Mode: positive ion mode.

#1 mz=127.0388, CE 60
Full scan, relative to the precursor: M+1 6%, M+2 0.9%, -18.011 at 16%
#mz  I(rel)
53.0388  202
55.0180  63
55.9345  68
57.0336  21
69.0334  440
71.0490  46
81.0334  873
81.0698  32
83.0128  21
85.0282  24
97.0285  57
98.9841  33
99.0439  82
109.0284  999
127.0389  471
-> The ion is C6H7O3+. Likely class: Organooxygen compounds. May be an in-source fragment. Retention time: 0.9 min.

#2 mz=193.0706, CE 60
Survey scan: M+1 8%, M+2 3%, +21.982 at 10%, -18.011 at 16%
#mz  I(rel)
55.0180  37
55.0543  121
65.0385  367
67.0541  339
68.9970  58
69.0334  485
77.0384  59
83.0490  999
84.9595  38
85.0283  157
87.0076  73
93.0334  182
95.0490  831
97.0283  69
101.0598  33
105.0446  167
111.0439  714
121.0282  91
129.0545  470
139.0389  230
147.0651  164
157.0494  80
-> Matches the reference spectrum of Quinic acid. Formula C7H12O6, ion [M+H]+, structure O=C(O)C1(O)CC(O)C(O)C(O)C1. Retention time: 0.9 min.

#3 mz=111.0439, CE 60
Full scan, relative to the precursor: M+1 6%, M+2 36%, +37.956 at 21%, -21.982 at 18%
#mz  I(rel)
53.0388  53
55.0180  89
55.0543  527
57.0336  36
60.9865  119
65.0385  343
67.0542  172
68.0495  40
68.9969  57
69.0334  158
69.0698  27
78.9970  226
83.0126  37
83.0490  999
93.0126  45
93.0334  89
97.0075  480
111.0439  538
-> The ion is C6H7O2+. May be an in-source fragment. Retention time: 0.8 min.

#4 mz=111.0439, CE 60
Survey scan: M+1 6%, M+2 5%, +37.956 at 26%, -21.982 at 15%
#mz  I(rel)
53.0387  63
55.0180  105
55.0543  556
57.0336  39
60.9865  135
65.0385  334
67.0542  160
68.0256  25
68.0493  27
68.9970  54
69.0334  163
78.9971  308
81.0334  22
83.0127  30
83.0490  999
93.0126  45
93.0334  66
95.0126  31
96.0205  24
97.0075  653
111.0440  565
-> The ion is C6H7O2+. May be an in-source fragment. Retention time: 0.9 min.

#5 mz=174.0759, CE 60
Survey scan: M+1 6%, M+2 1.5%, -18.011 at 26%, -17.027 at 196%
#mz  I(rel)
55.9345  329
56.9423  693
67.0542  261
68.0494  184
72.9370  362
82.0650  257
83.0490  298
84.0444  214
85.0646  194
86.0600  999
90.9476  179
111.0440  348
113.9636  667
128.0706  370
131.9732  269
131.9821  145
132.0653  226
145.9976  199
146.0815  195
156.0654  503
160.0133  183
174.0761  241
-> The ion is C7H12NO4+. Retention time: 0.8 min.

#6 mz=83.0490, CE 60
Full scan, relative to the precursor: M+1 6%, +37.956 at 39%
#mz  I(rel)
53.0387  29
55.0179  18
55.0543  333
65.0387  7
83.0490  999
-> The ion is C5H7O+. Retention time: 0.8 min.

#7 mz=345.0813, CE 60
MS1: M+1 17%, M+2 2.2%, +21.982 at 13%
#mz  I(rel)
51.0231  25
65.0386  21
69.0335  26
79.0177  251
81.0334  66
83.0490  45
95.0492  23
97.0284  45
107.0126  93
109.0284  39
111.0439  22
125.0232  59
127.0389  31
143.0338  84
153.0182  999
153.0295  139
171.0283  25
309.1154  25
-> The ion is C14H17O10+. Retention time: 0.8 min.

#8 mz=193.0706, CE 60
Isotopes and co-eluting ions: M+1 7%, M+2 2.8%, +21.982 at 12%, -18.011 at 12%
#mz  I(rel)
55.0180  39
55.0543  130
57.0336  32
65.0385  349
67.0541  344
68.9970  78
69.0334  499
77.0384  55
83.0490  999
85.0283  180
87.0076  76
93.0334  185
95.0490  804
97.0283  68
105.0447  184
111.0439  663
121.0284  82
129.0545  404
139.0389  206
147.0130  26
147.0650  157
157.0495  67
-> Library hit: Quinic acid; C7H12O6; [M+H]+; O=C(O)C1(O)CC(O)C(O)C(O)C1. Retention time: 0.8 min.

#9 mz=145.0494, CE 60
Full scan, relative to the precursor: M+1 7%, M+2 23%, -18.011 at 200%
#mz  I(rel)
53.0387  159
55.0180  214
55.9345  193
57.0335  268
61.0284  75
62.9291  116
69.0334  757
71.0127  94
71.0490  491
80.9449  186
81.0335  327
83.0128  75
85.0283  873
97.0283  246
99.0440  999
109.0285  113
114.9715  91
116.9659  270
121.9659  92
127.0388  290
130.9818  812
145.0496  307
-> The ion is C6H9O4+. Retention time: 0.9 min.

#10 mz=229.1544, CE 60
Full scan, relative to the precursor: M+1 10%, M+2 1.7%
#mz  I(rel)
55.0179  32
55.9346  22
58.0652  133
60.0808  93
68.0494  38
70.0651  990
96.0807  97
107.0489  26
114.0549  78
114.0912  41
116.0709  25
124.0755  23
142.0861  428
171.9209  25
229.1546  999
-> The ion is C11H21N2O3+. Likely class: Carboxylic acids and derivatives. Retention time: 0.8 min.
Structure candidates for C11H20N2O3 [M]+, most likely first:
Tmap, CC(C(=O)N1CCCC1C(=O)[O-])[N+](C)(C)C, p=30%
other, p=70%

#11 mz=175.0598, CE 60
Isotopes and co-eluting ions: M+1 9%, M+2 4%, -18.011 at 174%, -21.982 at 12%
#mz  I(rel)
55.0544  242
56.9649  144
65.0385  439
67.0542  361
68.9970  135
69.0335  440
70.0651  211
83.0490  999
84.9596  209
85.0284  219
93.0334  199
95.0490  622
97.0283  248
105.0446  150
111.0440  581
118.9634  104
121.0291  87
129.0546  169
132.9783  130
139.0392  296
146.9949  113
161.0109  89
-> Precursor ion composition C7H11O5+; no structure assigned. Retention time: 0.9 min.

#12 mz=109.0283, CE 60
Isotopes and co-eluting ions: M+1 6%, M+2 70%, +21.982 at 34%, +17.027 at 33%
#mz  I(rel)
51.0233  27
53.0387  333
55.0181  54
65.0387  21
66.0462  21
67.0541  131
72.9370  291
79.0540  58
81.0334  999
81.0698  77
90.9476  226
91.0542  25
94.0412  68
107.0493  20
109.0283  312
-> The ion is C6H5O2+. Retention time: 0.8 min.
Structure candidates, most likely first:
5-Hydroxymethyl-2-furancarboxaldehyde, O=Cc1ccc(CO)o1 as [M+H-H2O]+, p=9%
pyrylium-3-carbaldehyde, O=Cc1ccc[o+]c1 as [M]+, p=4%
1,4-benzoquinone, O=C1C=CC(=O)C=C1 as [M+H]+, p=4%
4-oxohexa-2,5-dienoic acid, C=CC(=O)C=CC(=O)O as [M+H-H2O]+, p=4%
other, p=79%

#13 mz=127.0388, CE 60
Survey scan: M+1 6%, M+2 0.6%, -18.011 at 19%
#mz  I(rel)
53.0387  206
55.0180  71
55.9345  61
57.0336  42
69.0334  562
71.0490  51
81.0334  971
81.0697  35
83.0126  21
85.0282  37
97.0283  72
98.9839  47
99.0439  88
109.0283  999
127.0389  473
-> The ion is C6H7O3+. Likely class: Organooxygen compounds. Retention time: 0.8 min.

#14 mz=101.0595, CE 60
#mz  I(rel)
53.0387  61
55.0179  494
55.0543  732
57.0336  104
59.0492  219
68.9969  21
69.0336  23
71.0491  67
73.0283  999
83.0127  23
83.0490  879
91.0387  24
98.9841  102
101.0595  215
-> C5H9O2+; most likely C5H8O2 as [M+H]+. No structure assigned. Retention time: 0.8 min.

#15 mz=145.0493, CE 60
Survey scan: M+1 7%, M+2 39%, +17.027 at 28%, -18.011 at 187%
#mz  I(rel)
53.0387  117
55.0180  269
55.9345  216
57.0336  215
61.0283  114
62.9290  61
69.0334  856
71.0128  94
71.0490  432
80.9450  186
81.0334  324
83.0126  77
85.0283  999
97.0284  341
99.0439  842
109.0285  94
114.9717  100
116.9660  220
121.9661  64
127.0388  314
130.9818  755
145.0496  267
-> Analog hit: Monomethyl glutaric acid | COC(=O)CCCC(=O)O | [M+H-H2O]+ | delta +15.9949 | +O. (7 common, 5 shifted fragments) Ion formula C6H9O4+. Treat the relationship as a lead only. Retention time: 0.8 min.

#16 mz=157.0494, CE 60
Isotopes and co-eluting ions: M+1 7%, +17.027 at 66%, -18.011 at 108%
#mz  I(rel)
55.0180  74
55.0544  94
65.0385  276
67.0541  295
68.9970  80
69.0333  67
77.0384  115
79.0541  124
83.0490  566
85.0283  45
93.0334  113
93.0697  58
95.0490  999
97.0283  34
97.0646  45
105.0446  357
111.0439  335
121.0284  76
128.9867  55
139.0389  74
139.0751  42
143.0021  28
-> The ion is C7H9O4+. May be an in-source fragment. Retention time: 0.8 min.

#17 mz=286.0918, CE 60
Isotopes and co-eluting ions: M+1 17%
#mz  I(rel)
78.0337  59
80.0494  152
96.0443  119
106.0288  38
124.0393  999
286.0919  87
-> The ion is C12H16NO7+. Likely class: Pyridines and derivatives. Retention time: 0.9 min.

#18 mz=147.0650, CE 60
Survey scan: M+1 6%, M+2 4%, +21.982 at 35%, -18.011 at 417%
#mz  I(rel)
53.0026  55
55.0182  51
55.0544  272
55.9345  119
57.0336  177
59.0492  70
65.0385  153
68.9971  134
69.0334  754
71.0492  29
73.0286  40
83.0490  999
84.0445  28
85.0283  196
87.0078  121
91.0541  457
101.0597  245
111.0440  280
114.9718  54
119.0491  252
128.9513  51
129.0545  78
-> The ion is C6H11O4+. May be an in-source fragment. Retention time: 0.9 min.

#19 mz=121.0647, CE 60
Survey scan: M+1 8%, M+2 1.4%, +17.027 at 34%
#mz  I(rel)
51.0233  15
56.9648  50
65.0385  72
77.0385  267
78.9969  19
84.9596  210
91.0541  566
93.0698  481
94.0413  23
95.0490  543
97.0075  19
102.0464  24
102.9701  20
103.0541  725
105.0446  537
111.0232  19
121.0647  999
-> The ion is C8H9O+. Retention time: 0.8 min.

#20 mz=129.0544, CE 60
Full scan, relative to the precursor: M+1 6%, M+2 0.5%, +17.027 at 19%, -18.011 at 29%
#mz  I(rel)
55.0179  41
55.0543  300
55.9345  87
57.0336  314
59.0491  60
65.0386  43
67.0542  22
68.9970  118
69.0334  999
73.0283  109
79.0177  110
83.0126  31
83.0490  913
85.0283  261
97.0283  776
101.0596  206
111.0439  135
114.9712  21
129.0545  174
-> The ion is C6H9O3+. May be an in-source fragment. Retention time: 0.9 min.

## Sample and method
Acquired on: Thermo Q Exactive Orbitrap
Method: positive mode
Run type: pooled QC
Sample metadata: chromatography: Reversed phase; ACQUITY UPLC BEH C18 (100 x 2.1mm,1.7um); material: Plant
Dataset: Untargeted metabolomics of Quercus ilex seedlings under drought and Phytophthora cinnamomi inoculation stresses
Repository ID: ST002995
